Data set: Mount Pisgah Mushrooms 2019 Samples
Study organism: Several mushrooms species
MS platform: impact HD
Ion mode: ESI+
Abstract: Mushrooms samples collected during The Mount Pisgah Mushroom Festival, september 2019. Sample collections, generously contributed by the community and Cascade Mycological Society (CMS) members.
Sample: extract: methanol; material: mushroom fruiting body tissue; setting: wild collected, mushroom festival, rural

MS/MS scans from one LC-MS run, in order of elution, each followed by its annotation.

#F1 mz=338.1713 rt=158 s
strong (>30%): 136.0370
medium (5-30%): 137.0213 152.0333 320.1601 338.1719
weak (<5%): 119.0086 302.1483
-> Formula C16H23N3O5 ([M+H]+), rings plus double bonds: 7. No structure assigned.
Peak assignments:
- 137.0213 C5H3N3O2+•
- 152.0333 C7H6NO3+
- 302.1483 C16H20N3O3+
- 320.1601 C16H22N3O4+
- 338.1719 C16H24N3O5+ precursor

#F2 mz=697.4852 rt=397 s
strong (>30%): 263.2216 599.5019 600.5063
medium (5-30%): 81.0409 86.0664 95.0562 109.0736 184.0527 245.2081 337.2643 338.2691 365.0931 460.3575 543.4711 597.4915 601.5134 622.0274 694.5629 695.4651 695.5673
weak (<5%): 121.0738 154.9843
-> Ion C39H70O8P+, likely [M+H]+ of C39H69O8P; structure open. Class: Glycerophospholipids.
Peak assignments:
- 184.0527 C12H8O2+•
- 263.2216 C14H31O4+
- 599.5019 C39H67O4+
